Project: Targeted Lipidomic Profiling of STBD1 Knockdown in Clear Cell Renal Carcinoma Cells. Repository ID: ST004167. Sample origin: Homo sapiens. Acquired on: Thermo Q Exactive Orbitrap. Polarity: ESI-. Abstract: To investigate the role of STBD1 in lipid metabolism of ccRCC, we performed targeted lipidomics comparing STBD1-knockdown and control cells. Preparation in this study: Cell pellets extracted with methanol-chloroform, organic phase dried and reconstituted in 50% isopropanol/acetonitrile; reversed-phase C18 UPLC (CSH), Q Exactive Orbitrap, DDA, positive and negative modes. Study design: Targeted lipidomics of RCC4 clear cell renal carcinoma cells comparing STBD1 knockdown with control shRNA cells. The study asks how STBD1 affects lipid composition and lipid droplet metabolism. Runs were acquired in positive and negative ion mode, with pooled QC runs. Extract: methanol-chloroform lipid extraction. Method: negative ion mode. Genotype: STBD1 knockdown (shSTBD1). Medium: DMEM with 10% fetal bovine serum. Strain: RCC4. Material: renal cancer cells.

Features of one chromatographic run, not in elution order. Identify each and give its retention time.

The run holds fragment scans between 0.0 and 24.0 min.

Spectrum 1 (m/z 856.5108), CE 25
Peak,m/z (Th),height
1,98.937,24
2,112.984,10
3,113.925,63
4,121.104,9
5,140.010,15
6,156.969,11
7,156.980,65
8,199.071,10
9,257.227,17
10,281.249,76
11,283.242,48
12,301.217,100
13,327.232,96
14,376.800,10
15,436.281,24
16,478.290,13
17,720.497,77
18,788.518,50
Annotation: [M+Na-2H]- of PS 40:6, C46H78NO10P. This ion alone may not settle the call. (p = 0.92). Eluted at 509 s.

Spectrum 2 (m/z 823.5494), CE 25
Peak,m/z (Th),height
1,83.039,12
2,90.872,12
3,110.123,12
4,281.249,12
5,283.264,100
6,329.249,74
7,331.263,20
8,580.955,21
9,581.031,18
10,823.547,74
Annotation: Ion formula probably C46H80O10P-. Eluted at 490 s.

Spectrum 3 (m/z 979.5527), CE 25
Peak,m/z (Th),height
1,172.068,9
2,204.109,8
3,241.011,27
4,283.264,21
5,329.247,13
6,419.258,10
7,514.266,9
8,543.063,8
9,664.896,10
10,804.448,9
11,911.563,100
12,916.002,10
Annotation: [M-H+HCOONa]- of PI 40:5, C49H85O13P. This ion alone may not settle the call. (p = 0.93). Eluted at 498 s.

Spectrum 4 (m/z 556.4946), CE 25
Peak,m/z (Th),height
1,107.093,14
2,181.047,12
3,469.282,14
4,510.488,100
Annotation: Ion formula C33H66NO5-; adduct and structure open. (p = 0.99). Eluted at 525 s.

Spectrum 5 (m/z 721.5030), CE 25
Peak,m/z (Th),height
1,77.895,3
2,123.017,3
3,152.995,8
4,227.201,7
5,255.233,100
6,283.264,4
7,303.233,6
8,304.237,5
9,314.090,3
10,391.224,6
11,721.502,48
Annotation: Level 3: PG 16:0_16:0 | C38H75O10P | [M-H]-. Eluted at 499 s.

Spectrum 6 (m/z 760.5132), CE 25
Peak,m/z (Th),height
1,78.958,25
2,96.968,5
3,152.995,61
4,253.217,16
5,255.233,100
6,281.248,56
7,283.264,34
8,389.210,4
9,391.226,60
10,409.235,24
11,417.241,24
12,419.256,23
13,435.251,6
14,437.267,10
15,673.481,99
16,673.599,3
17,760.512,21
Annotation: Lipid: PS 16:0_18:1 (C40H76NO10P, [M-H]-). Eluted at 500 s.

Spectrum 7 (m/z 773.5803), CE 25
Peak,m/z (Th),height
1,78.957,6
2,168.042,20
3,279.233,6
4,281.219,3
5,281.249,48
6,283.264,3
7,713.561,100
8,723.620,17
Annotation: C42H82N2O8P-; most likely C41H81N2O6P as [M+HCOO]-. No structure assigned. (p = 0.98). Eluted at 496 s.

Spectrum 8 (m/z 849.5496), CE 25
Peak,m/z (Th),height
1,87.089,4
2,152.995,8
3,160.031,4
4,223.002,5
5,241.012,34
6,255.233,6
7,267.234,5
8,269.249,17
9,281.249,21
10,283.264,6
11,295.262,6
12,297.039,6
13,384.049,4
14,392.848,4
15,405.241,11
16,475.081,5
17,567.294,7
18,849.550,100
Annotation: Level 3: PI 17:0_18:1 | C44H83O13P | [M-H]-. Eluted at 517 s.

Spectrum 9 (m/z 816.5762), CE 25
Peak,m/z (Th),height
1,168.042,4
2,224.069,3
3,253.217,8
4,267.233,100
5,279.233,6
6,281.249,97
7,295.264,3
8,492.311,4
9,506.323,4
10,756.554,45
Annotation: Lipid: PC 17:1_18:1 (C43H82NO8P, [M+HCOO]-). Eluted at 539 s.

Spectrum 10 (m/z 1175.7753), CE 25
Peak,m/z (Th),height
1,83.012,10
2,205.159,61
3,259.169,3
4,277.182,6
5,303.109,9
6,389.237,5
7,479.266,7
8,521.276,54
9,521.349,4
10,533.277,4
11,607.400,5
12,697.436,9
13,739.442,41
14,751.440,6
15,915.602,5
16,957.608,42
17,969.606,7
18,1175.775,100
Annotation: C73H108O12, [M-H]-: Antioxidant 1010 or an isomer (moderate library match). CC(C)(C)c1cc(CCC(=O)OCC(COC(=O)CCc2cc(C(C)(C)C)c(O)c(C(C)(C)C)c2)(COC(=O)CCc2cc(C(C)(C)C)c(O)c(C(C)(C)C)c2)COC(=O)CCc2cc(C(C)(C)C)c(O)c(C(C)(C)C)c2)cc(C(C)(C)C)c1O. Eluted at 531 s.

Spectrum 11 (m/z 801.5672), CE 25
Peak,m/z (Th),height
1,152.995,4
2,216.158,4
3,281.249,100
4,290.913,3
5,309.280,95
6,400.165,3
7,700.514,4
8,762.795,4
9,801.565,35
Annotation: phosphatidylglycerol (or its isomer BMP); PG 18:1_20:1; C44H83O10P; [M-H]-. Eluted at 525 s.

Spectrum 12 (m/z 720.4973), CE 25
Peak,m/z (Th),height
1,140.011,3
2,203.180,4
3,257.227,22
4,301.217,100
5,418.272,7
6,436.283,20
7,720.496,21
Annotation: Ion formula C41H71NO7P-; adduct and structure open. Class: Glycerophospholipids. (p = 1.00). Eluted at 507 s.

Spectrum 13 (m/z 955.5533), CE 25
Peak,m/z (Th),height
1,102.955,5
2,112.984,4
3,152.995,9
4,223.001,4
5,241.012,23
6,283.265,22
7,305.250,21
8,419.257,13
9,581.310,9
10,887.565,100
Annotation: [M-H+HCOONa]- of PI 38:3, C47H85O13P. This ion alone may not settle the call. (p = 0.91). Eluted at 520 s.

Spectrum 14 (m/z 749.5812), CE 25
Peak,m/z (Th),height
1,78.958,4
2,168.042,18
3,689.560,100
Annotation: sphingomyelin; SM 34:0;O2; C39H81N2O6P; [M+HCOO]-. Sum composition; the individual chains are not resolved. Eluted at 515 s.

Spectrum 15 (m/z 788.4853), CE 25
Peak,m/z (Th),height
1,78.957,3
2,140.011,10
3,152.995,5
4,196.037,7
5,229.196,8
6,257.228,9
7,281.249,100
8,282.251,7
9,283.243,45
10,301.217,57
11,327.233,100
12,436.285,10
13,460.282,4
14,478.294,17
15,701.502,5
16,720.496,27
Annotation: [M-H+HCOONa]- of PE O-36:6, C41H72NO7P. This ion alone may not settle the call. (p = 0.91). Eluted at 507 s.

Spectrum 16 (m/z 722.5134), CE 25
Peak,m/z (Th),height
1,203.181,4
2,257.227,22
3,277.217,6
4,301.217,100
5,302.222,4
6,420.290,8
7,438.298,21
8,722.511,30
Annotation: C41H73NO7P-; most likely C41H74NO7P as [M-H]-. No structure assigned. (p = 0.99). Eluted at 522 s.

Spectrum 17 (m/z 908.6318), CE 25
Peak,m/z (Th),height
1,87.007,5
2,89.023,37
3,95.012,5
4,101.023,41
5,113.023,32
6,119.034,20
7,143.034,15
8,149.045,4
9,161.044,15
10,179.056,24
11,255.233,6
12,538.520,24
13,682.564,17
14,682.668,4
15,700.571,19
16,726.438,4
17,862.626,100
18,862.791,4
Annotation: Ion formula C47H90NO15-; adduct and structure open. Class: Sphingolipids. (p = 0.98). Eluted at 512 s.

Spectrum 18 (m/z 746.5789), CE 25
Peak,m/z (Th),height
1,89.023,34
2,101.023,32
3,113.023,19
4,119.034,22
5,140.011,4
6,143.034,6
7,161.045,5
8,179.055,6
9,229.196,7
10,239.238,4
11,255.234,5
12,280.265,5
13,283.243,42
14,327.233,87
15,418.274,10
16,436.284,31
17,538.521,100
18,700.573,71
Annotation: Ion formula C41H80NO10-; adduct and structure open. (p = 0.98). Eluted at 537 s.

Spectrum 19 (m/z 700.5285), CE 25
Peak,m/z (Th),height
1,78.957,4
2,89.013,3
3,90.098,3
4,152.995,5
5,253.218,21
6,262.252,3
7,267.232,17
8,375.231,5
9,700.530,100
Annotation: C39H75NO7P-; most likely C39H76NO7P as [M-H]-. No structure assigned. (p = 0.93). Eluted at 491 s.

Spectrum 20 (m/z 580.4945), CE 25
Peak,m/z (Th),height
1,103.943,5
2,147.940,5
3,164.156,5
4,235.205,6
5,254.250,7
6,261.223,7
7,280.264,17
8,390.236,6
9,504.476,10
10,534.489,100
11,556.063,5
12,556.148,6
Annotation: Ion formula C35H66NO5-; adduct and structure open. (p = 1.00). Eluted at 510 s.

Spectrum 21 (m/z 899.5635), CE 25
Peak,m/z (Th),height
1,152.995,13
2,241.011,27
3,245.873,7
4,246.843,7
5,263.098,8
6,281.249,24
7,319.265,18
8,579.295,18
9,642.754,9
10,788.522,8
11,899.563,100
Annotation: phosphatidylinositol; PI 18:1_21:3; C48H85O13P; [M-H]-. Eluted at 494 s.

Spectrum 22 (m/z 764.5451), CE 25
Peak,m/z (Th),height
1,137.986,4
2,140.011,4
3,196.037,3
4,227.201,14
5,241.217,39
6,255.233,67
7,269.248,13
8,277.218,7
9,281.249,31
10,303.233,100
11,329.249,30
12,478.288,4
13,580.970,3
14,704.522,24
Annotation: [M+HCOO]- of PC 31:0, C39H78NO8P (rule-based lipid annotation). Eluted at 518 s.

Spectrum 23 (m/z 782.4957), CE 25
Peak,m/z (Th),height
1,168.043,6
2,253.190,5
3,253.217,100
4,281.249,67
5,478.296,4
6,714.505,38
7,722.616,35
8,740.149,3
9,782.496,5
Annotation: [M-H+HCOONa]- of PE 34:2, C39H74NO8P. This ion alone may not settle the call. (p = 0.91). Eluted at 523 s.

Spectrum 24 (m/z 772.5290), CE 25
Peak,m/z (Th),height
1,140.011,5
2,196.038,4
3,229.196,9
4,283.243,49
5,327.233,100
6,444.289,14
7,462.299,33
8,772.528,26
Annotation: C45H75NO7P-; most likely C45H76NO7P as [M-H]-. No structure assigned. (p = 0.99). Eluted at 534 s.

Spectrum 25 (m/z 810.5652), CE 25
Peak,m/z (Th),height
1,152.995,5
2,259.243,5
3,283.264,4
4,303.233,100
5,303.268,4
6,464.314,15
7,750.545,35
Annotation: C45H81NO9P-; most likely C44H80NO7P as [M+HCOO]-. No structure assigned. (p = 0.96). Eluted at 533 s.
